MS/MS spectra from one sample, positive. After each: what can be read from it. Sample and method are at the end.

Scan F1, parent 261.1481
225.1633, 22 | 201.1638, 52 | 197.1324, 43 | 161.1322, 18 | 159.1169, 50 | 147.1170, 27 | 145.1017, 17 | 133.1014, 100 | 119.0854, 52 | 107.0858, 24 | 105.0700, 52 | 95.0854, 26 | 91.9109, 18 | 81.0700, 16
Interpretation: The ion is C16H21O3+. Confidence 0.99. Retention 4.1 min.
Assigned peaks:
- 81.0700 C6H9+
- 95.0854 C7H11+
- 105.0700 C8H9+
- 107.0858 C8H11+
- 119.0854 C9H11+
- 133.1014 C10H13+
- 145.1017 C11H13+
- 147.1170 C11H15+
- 159.1169 C12H15+
- 161.1322 C12H17+
- 197.1324 C15H17+ loss of CH2O2 + H2O

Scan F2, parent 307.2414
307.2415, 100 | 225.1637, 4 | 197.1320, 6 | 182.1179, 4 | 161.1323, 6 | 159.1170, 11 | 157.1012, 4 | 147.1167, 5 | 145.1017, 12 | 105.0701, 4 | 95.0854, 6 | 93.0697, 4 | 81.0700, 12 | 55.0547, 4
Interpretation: The ion is C23H31+. May be an in-source fragment. Confidence 0.90. Retention 4.1 min.
Assigned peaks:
- 55.0547 C4H7+
- 81.0700 C6H9+
- 93.0697 C7H9+
- 95.0854 C7H11+
- 105.0701 C8H9+
- 145.1017 C11H13+
- 147.1167 C11H15+
- 157.1012 C12H13+
- 159.1170 C12H15+
- 161.1323 C12H17+
- 197.1320 C15H17+
- 225.1637 C17H21+ loss of C6H10
- 307.2415 C23H31+ (precursor)

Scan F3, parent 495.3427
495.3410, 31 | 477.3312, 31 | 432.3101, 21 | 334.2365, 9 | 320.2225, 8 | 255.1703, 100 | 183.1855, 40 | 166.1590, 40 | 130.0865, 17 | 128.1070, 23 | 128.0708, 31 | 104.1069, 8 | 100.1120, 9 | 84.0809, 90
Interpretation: The ion is C27H47N2O6+. Likely class: Carboxylic acids and derivatives. Confidence 0.93. Retention 5.1 min.
Assigned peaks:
- 84.0809 C5H10N+
- 100.1120 C6H14N+
- 104.1069 C5H14NO+
- 128.0708 C6H10NO2+
- 128.1070 C7H14NO+
- 130.0865 C6H12NO2+
- 166.1590 C11H20N+
- 183.1855 C11H23N2+
- 255.1703 C13H23N2O3+
- 320.2225 C19H30NO3+
- 334.2365 C20H32NO3+
- 432.3101 C26H42NO4+ loss of CH5NO2
- 477.3312 C27H45N2O5+ loss of H2O
- 495.3410 C27H47N2O6+ (precursor)

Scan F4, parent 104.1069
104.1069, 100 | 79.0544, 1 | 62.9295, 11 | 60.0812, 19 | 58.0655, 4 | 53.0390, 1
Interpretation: The ion is C5H14NO+. Likely class: Organonitrogen compounds. May be an in-source fragment. Confidence 1.00. Retention 6.9 min.
Assigned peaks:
- 53.0390 C4H5+ loss of CH9NO
- 58.0655 C3H8N+ loss of C2H6O
- 60.0812 C3H10N+ loss of C2H4O
- 104.1069 C5H14NO+ (precursor)

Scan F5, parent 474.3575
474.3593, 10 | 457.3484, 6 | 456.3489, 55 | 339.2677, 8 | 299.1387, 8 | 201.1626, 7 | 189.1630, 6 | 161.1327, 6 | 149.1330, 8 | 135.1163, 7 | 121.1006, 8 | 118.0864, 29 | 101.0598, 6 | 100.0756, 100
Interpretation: The ion is C29H48NO4+. Likely class: Steroids and steroid derivatives. Confidence 1.00. Retention 5.3 min.
Assigned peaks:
- 100.0756 C5H10NO+
- 101.0598 C5H9O2+
- 118.0864 C5H12NO2+
- 121.1006 C9H13+
- 135.1163 C10H15+
- 149.1330 C11H17+
- 161.1327 C12H17+
- 189.1630 C14H21+
- 339.2677 C24H35O+
- 456.3489 C29H46NO3+ loss of H2O
- 474.3593 C29H48NO4+ (precursor)

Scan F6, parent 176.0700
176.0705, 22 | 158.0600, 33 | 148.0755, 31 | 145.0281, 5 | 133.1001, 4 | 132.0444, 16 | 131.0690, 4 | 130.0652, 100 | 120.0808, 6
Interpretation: Ion C10H10NO2+, likely [M+H]+ of C10H9NO2; structure open. Confidence 0.93. Retention 2.2 min.
Assigned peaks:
- 120.0808 C8H10N+ loss of C2O2
- 130.0652 C9H8N+ loss of CH2O2
- 132.0444 C8H6NO+ loss of C2H4O
- 145.0281 C9H5O2+ loss of CH5N
- 148.0755 C9H10NO+ loss of CO
- 158.0600 C10H8NO+ loss of H2O
- 176.0705 C10H10NO2+ (precursor)

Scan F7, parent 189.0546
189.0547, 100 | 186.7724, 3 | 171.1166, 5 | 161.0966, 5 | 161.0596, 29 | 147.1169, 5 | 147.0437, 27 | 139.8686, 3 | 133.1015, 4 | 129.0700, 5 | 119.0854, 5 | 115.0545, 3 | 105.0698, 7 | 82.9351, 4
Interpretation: The ion is C11H9O3+. Confidence 0.98. Retention 3.3 min.
Assigned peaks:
- 105.0698 C8H9+ loss of C3O3
- 115.0545 C9H7+ loss of C2H2O3
- 147.0437 C9H7O2+ loss of C2H2O
- 161.0596 C10H9O2+ loss of CO
- 189.0547 C11H9O3+ (precursor)

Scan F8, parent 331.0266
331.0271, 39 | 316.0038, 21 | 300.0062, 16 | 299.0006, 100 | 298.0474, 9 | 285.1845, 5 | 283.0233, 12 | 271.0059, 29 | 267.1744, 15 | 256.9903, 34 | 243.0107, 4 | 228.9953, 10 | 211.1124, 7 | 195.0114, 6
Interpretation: Ion C16H11O6S+; neutral C16H10O6S, RDBE 12; structure open. Retention 4.0 min.
Assigned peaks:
- 195.0114 C9H7O3S+
- 243.0107 C13H7O3S+ loss of C3H4O3
- 316.0038 C15H8O6S+•
- 331.0271 C16H11O6S+ (precursor)

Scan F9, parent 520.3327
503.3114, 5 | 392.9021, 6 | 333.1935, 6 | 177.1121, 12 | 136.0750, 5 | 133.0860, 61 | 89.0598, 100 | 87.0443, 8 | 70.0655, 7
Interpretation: The ion is C22H50NO12+. Likely class: Organooxygen compounds. Confidence 0.98. Retention 2.9 min.
Assigned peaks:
- 87.0443 C4H7O2+
- 89.0598 C4H9O2+
- 133.0860 C6H13O3+
- 177.1121 C8H17O4+

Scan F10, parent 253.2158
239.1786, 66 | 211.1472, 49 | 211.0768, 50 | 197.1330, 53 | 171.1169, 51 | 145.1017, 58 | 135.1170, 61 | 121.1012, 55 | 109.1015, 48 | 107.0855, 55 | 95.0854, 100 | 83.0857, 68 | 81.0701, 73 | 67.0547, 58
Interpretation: The ion is C16H29O2+. Confidence 0.94. Retention 4.6 min.
Assigned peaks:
- 67.0547 C5H7+
- 81.0701 C6H9+
- 83.0857 C6H11+
- 95.0854 C7H11+
- 107.0855 C8H11+
- 109.1015 C8H13+
- 121.1012 C9H13+
- 135.1170 C10H15+

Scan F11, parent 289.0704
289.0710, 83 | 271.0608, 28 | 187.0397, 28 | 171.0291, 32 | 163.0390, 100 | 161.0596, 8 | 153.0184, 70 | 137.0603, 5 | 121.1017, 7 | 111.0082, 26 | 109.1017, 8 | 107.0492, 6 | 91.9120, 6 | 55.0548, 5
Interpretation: C15H12O6, [M+H]+: Eriodictyol or an isomer (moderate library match). O1c2cc(O)cc(O)c2C(=O)CC1c1ccc(O)c(O)c1 The spectrum does not separate it from O=C1c2cc(O)cc(O)c2OCC1c1ccc(O)c(O)c1. (Phenylpropanoids and polyketides / Flavonoids). Retention 3.6 min.
Assigned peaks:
- 111.0082 C5H3O3+
- 153.0184 C7H5O4+
- 161.0596 C10H9O2+
- 163.0390 C9H7O3+
- 187.0397 C11H7O3+
- 271.0608 C15H11O5+ loss of H2O
- 289.0710 C15H13O6+ (precursor)

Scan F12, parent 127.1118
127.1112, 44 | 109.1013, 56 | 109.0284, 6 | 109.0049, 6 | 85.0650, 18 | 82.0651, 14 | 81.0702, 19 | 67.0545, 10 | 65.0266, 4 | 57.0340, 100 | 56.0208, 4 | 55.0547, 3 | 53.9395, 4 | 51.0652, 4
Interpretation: Ion C8H15O+, likely [M+H]+ of C8H14O; structure open. Likely class: Organooxygen compounds. Confidence 0.85. Retention 2.6 min.
Chance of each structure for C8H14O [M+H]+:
- octenal, CCCCCC=CC=O 0.48
- oct-6-en-3-one, CC=CCCC(=O)CC 0.07
- 5-methylhept-2-enal, CCC(C)CC=CC=O 0.03
- other 0.42
Assigned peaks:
- 57.0340 C3H5O+ loss of C5H10
- 67.0545 C5H7+ loss of C3H8O
- 81.0702 C6H9+ loss of C2H6O
- 85.0650 C5H9O+ loss of C3H6
- 109.1013 C8H13+ loss of H2O
- 127.1112 C8H15O+ (precursor)

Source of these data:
Sample origin: Mus musculus
Mass spectrometer: Q Exactive
Study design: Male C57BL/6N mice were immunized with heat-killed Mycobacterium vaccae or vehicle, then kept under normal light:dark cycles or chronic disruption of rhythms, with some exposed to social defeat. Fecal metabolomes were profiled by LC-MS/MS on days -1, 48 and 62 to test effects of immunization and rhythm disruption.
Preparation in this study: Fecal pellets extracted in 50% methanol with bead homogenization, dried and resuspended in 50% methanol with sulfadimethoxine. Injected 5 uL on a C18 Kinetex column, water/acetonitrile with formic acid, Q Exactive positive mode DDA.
Latitude and longitude as deposited: 40.10 N, 107.25 W
Strain: C57BL/6N
Method: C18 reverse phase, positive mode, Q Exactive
Material: feces
Social defeat: SHC
Time: day 48
Setting: chronic disruption of rhythms
Treatment: vehicle (borate-buffered saline)
Study: ONR Primary - Stool
Repository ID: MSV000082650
